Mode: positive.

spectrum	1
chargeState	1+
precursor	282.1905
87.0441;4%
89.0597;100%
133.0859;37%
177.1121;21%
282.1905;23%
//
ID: Ion formula C12H28NO6+; adduct and structure open. Class: Organooxygen compounds. Eluted at 2.0 min.
Assigned peaks: 87.0441: C4H7O2+ | 89.0597: C4H9O2+ | 177.1121: C8H17O4+ | 282.1905: precursor

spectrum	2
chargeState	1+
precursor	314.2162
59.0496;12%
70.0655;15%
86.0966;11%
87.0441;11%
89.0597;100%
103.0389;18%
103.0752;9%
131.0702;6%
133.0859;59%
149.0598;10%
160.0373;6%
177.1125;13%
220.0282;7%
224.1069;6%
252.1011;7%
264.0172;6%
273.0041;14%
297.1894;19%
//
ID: Likely formula C13H28O7 ([M+NH4]+, ion C13H32NO7+). Class: Organooxygen compounds. Eluted at 2.2 min.
Ranked candidates for C13H28O7 [M+NH4]+: 0.30 hexaethylene glycol monomethyl ether, COCCOCCOCCOCCOCCOCCO | 0.25 OCCCOCCOCCOCCOCCOCCO | 0.07 CC(O)COCCOCCOCCOCCOCCO | 0.38 none of these
Assigned peaks: 59.0496: C3H7O+ | 87.0441: C4H7O2+ | 89.0597: C4H9O2+ | 103.0389: C4H7O3+ | 103.0752: C5H11O2+ | 131.0702: C6H11O3+ | 149.0598: C9H9O2+ | 297.1894: C13H29O7+ loss of NH3

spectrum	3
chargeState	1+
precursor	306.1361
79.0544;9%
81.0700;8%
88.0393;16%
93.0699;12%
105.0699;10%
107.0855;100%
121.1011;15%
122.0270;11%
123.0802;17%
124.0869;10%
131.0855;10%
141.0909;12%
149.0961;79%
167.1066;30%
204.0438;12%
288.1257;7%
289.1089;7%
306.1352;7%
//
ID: Likely formula C13H23NO5S ([M+H]+, ion C13H24NO5S+). Class: Carboxylic acids and derivatives. Eluted at 2.3 min.
Assigned peaks: 79.0544: C6H7+ | 81.0700: C6H9+ | 88.0393: C3H6NO2+ | 93.0699: C7H9+ | 105.0699: C8H9+ | 107.0855: C8H11+ | 122.0270: C3H8NO2S+ | 123.0802: C8H11O+ | 131.0855: C10H11+ | 141.0909: C8H13O2+ | 149.0961: C10H13O+ | 167.1066: C10H15O2+ | 288.1257: C13H22NO4S+ loss of H2O | 306.1352: precursor

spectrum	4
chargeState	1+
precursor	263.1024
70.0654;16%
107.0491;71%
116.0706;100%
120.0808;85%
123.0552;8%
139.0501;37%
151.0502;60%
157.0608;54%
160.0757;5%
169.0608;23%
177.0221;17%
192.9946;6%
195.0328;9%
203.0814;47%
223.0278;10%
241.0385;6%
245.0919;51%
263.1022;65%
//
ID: Likely formula C13H14N2O4 ([M+H]+, ion C13H15N2O4+). Eluted at 2.3 min.
Assigned peaks: 70.0654: C4H8N+ | 107.0491: C7H7O+ | 116.0706: C5H10NO2+ | 120.0808: C8H10N+ | 123.0552: C6H7N2O+ | 139.0501: C6H7N2O2+ | 151.0502: C7H7N2O2+ | 157.0608: C6H9N2O3+ | 160.0757: C10H10NO+ | 169.0608: C7H9N2O3+ loss of C6H6O | 203.0814: C11H11N2O2+ loss of C2H4O2 | 245.0919: C13H13N2O3+ loss of H2O | 263.1022: precursor

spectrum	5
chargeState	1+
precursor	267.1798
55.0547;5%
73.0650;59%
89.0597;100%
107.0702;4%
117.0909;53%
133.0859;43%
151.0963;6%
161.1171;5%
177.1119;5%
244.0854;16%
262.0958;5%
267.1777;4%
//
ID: Ion formula C12H27O6+; adduct and structure open. Eluted at 2.4 min.
Assigned peaks: 55.0547: C4H7+ | 73.0650: C4H9O+ | 89.0597: C4H9O2+ | 107.0702: C4H11O3+ | 117.0909: C6H13O2+ | 151.0963: C6H15O4+ | 161.1171: C8H17O3+ | 177.1119: C8H17O4+ loss of C4H10O2 | 267.1777: precursor

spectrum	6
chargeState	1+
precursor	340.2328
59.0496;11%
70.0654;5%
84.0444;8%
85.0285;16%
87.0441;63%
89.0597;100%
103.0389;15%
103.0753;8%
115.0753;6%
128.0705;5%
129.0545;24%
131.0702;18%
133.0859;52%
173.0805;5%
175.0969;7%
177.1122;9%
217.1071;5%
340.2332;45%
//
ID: Ion formula C15H34NO7+; adduct and structure open. This ion alone may not settle the call. Eluted at 2.5 min.
Assigned peaks: 59.0496: C3H7O+ | 70.0654: C4H8N+ | 84.0444: C4H6NO+ | 85.0285: C4H5O2+ | 87.0441: C4H7O2+ | 89.0597: C4H9O2+ | 103.0389: C4H7O3+ | 103.0753: C5H11O2+ | 115.0753: C6H11O2+ | 128.0705: C6H10NO2+ | 129.0545: C6H9O3+ | 131.0702: C6H11O3+ | 173.0805: C8H13O4+ | 175.0969: C8H15O4+ | 177.1122: C8H17O4+ | 340.2332: precursor

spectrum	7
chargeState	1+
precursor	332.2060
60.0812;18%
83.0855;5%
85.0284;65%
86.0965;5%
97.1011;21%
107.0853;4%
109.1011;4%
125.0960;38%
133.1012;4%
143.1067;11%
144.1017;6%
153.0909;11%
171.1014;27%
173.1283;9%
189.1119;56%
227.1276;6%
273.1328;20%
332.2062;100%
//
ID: Fragments are those of a acylcarnitine. Mass fits CAR 9:1;O2, C16H29NO6, as [M+H]+. The places of the oxygens and of any double bond are not determined. Eluted at 2.8 min.
Assigned peaks: 60.0812: C3H10N+ | 83.0855: C6H11+ | 85.0284: C4H5O2+ | 86.0965: C5H12N+ | 97.1011: C7H13+ | 107.0853: C8H11+ | 109.1011: C8H13+ | 125.0960: C8H13O+ | 143.1067: C8H15O2+ | 144.1017: C7H14NO2+ | 153.0909: C9H13O2+ | 171.1014: C9H15O3+ | 189.1119: C9H17O4+ | 227.1276: C12H19O4+ | 273.1328: C13H21O6+ loss of C3H9N | 332.2062: precursor

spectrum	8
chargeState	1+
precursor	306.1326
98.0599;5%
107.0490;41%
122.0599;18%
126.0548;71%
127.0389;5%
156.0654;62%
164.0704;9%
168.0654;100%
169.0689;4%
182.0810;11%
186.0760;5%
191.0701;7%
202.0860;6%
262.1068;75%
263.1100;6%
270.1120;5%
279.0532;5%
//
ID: Likely formula C16H19NO5 ([M+H]+, ion C16H20NO5+). Eluted at 2.9 min.
Assigned peaks: 98.0599: C5H8NO+ | 107.0490: C7H7O+ | 122.0599: C7H8NO+ | 126.0548: C6H8NO2+ | 127.0389: C6H7O3+ | 156.0654: C7H10NO3+ | 164.0704: C9H10NO2+ | 168.0654: C8H10NO3+ | 182.0810: C9H12NO3+ | 186.0760: C8H12NO4+ | 191.0701: C11H11O3+ | 202.0860: C12H12NO2+ | 262.1068: C14H16NO4+ loss of C2H4O | 270.1120: C16H16NO3+ loss of 2 H2O

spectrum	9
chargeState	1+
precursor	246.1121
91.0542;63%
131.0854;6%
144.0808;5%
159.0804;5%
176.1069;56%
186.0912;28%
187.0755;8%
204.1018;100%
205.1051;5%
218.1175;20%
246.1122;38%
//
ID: Ion formula C14H16NO3+; adduct and structure open. Eluted at 2.9 min.
Assigned peaks: 91.0542: C7H7+ | 131.0854: C10H11+ | 144.0808: C10H10N+ | 159.0804: C11H11O+ loss of C3H5NO2 | 176.1069: C11H14NO+ loss of C3H2O2 | 186.0912: C12H12NO+ loss of C2H4O2 | 187.0755: C12H11O2+ loss of C2H5NO | 204.1018: C12H14NO2+ loss of C2H2O | 218.1175: C13H16NO2+ loss of CO | 246.1122: precursor

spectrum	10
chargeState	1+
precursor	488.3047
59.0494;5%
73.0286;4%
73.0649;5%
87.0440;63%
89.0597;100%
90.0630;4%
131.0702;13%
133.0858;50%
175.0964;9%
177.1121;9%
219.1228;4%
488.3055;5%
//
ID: Likely formula C21H42O11 ([M+NH4]+, ion C21H46NO11+). Eluted at 3.2 min.
Ranked candidates: 0.11 OCCOCCOCCOCCOCCOCCOCCOCCOCCOCC1CO1 as [M+NH4]+ | 0.09 COCCOCCOCCOCCOCCOCCOCCOCCOCCC(=O)OC as [M+NH4]+ | 0.05 NCOCCOCCOCCOCCOCCOCCOCCOCCOCCOCCO as [M+H]+ | 0.75 none of these
Assigned peaks: 59.0494: C3H7O+ | 73.0286: C3H5O2+ | 73.0649: C4H9O+ | 87.0440: C4H7O2+ | 89.0597: C4H9O2+ | 131.0702: C6H11O3+ | 175.0964: C8H15O4+ | 177.1121: C8H17O4+ | 219.1228: C10H19O5+ | 488.3055: precursor

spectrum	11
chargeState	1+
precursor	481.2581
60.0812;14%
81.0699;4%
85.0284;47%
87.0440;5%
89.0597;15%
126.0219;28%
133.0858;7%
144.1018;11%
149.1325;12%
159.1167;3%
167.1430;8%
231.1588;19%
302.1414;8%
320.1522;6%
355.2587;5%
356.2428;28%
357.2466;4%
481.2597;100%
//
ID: Likely formula C21H40N2O8S ([M+H]+, ion C21H41N2O8S+). Class: Fatty Acyls. Eluted at 3.3 min.
Ranked candidates for C21H40N2O8S [M+H]+: 0.22 C[N+](C)(C)CC(CC(=O)[O-])OC(=O)CCCCCCCCCCC(=O)NCCS(=O)(=O)O (in silico) | 0.78 none of these
Assigned peaks: 60.0812: C3H10N+ | 81.0699: C6H9+ | 85.0284: C4H5O2+ | 87.0440: C4H7O2+ | 89.0597: C4H9O2+ | 126.0219: C2H8NO3S+ | 144.1018: C7H14NO2+ | 149.1325: C11H17+ | 159.1167: C12H15+ | 167.1430: C11H19O+ | 231.1588: C12H23O4+ | 302.1414: C14H24NO4S+ | 320.1522: C14H26NO5S+ | 355.2587: C19H35N2O4+ | 356.2428: C19H34NO5+ | 481.2597: precursor

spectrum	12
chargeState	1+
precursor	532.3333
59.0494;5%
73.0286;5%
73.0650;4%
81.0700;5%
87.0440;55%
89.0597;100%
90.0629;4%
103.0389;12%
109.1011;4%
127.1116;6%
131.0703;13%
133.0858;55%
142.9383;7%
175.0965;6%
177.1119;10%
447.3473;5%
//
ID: Likely formula C23H46O12 ([M+NH4]+, ion C23H50NO12+). Eluted at 3.3 min.
Ranked candidates for C23H46O12 [M+NH4]+: 0.12 CCOC(=O)CCOCCOCCOCCOCCOCCOCCOCCOCCOCCO | 0.09 OCCOCCOCCOCCOCCOCCOCCOCCOCCOCCOCC1CO1 | 0.04 COCCOCCOCCOCCOCCOCCOCCOCCOCCOCCC(=O)OC | 0.75 none of these
Assigned peaks: 59.0494: C3H7O+ | 73.0286: C3H5O2+ | 73.0650: C4H9O+ | 81.0700: C6H9+ | 87.0440: C4H7O2+ | 89.0597: C4H9O2+ | 103.0389: C4H7O3+ | 109.1011: C8H13+ | 127.1116: C8H15O+ | 131.0703: C6H11O3+ | 175.0965: C8H15O4+ | 177.1119: C8H17O4+

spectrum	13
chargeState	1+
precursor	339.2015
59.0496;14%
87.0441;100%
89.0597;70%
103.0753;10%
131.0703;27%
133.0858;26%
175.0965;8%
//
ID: Likely formula C15H30O8 ([M+H]+, ion C15H31O8+). Eluted at 3.3 min.
Ranked candidates for C15H30O8 [M+H]+: 0.32 COCCOCCOCCOCCOCCOCCC(=O)OC | 0.68 none of these
Assigned peaks: 59.0496: C3H7O+ | 87.0441: C4H7O2+ | 89.0597: C4H9O2+ | 103.0753: C5H11O2+ | 131.0703: C6H11O3+ | 175.0965: C8H15O4+

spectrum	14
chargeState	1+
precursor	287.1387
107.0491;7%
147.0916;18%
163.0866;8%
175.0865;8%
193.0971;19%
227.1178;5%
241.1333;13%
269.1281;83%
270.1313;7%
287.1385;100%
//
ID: Likely formula C16H18N2O3 ([M+H]+, ion C16H19N2O3+). Eluted at 3.3 min.
Assigned peaks: 107.0491: C7H7O+ | 147.0916: C9H11N2+ | 163.0866: C9H11N2O+ | 175.0865: C10H11N2O+ | 193.0971: C10H13N2O2+ loss of C6H6O | 227.1178: C14H15N2O+ loss of C2H4O2 | 241.1333: C15H17N2O+ loss of CH2O2 | 269.1281: C16H17N2O2+ loss of H2O | 287.1385: precursor

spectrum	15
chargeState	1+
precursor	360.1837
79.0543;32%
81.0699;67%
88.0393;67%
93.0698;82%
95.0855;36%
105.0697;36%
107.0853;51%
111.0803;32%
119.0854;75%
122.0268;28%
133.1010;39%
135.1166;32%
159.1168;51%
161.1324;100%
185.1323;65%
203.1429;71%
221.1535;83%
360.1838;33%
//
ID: Likely formula C17H29NO5S ([M+H]+, ion C17H30NO5S+). Eluted at 3.5 min.
Assigned peaks: 79.0543: C6H7+ | 81.0699: C6H9+ | 88.0393: C3H6NO2+ | 93.0698: C7H9+ | 95.0855: C7H11+ | 105.0697: C8H9+ | 107.0853: C8H11+ | 111.0803: C7H11O+ | 119.0854: C9H11+ | 122.0268: C3H8NO2S+ | 135.1166: C10H15+ | 159.1168: C12H15+ | 161.1324: C12H17+ | 185.1323: C14H17+ | 203.1429: C14H19O+ | 221.1535: C14H21O2+ | 360.1838: precursor

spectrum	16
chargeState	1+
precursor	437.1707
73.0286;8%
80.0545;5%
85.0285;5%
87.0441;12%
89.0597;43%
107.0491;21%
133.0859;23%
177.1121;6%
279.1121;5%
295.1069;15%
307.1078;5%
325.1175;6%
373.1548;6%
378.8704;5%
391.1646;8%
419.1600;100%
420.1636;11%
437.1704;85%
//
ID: Tentative composition C24H25N2O6+. Eluted at 3.7 min.
Assigned peaks: 73.0286: C3H5O2+ | 85.0285: C4H5O2+ | 87.0441: C4H7O2+ | 107.0491: C7H7O+ | 279.1121: C17H15N2O2+ | 295.1069: C17H15N2O3+ | 307.1078: C18H15N2O3+ | 325.1175: C18H17N2O4+ | 373.1548: C23H21N2O3+ loss of CH2O2 + H2O | 391.1646: C23H23N2O4+ loss of CH2O2 | 419.1600: C24H23N2O5+ loss of H2O | 437.1704: precursor

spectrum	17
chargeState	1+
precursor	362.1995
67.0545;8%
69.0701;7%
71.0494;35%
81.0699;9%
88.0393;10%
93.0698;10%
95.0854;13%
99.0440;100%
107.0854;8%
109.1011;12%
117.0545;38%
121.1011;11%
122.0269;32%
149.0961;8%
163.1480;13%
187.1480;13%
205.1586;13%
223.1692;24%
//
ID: Likely formula C17H31NO5S ([M+H]+, ion C17H32NO5S+). Eluted at 3.8 min.
Assigned peaks: 67.0545: C5H7+ | 69.0701: C5H9+ | 71.0494: C4H7O+ | 81.0699: C6H9+ | 88.0393: C3H6NO2+ | 93.0698: C7H9+ | 95.0854: C7H11+ | 99.0440: C5H7O2+ | 107.0854: C8H11+ | 109.1011: C8H13+ | 117.0545: C5H9O3+ | 122.0269: C3H8NO2S+ | 149.0961: C10H13O+ | 163.1480: C12H19+ | 187.1480: C14H19+ | 205.1586: C14H21O+ | 223.1692: C14H23O2+

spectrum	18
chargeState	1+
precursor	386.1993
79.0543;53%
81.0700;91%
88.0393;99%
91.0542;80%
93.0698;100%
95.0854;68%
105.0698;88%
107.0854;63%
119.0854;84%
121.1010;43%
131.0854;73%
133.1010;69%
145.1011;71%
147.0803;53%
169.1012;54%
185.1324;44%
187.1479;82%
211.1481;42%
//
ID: Likely formula C19H31NO5S ([M+H]+, ion C19H32NO5S+). Eluted at 3.9 min.
Ranked candidates for C19H31NO5S [M+H]+: 0.15 CC1CCCC=CC2CCCC2C(O)C(SCC(N)C(=O)O)CC(=O)O1 (in silico) | 0.85 none of these
Assigned peaks: 79.0543: C6H7+ | 81.0700: C6H9+ | 88.0393: C3H6NO2+ | 91.0542: C7H7+ | 93.0698: C7H9+ | 95.0854: C7H11+ | 105.0698: C8H9+ | 107.0854: C8H11+ | 119.0854: C9H11+ | 131.0854: C10H11+ | 145.1011: C11H13+ | 147.0803: C10H11O+ | 169.1012: C13H13+ | 185.1324: C14H17+ | 187.1479: C14H19+ | 211.1481: C16H19+

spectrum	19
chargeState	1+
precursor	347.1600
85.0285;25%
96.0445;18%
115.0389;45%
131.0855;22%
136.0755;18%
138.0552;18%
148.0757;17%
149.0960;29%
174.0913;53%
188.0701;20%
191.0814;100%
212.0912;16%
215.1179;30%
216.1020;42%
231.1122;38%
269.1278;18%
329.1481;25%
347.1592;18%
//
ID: Tentative composition C18H23N2O5+. Eluted at 4.0 min.
Assigned peaks: 85.0285: C4H5O2+ | 96.0445: C5H6NO+ | 115.0389: C5H7O3+ | 131.0855: C10H11+ | 136.0755: C8H10NO+ | 138.0552: C7H8NO2+ | 148.0757: C9H10NO+ | 149.0960: C10H13O+ | 174.0913: C11H12NO+ | 188.0701: C11H10NO2+ | 191.0814: C10H11N2O2+ | 212.0912: C10H14NO4+ | 215.1179: C13H15N2O+ | 216.1020: C13H14NO2+ | 231.1122: C13H15N2O2+ | 269.1278: C16H17N2O2+ loss of C2H6O3 | 329.1481: C18H21N2O4+ loss of H2O | 347.1592: precursor

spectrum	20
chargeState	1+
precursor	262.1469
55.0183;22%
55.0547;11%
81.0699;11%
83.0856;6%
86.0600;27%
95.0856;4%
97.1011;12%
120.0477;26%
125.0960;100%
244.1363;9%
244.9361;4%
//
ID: Likely formula C12H23NO3S ([M+H]+, ion C12H24NO3S+). Eluted at 4.1 min.
Assigned peaks: 55.0183: C3H3O+ | 55.0547: C4H7+ | 81.0699: C6H9+ | 83.0856: C6H11+ | 86.0600: C4H8NO+ | 95.0856: C7H11+ | 97.1011: C7H13+ | 120.0477: C4H10NOS+ | 125.0960: C8H13O+ | 244.1363: C12H22NO2S+ loss of H2O

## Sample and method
Organism or sample type: Homo sapiens
MS platform: Q Exactive
Study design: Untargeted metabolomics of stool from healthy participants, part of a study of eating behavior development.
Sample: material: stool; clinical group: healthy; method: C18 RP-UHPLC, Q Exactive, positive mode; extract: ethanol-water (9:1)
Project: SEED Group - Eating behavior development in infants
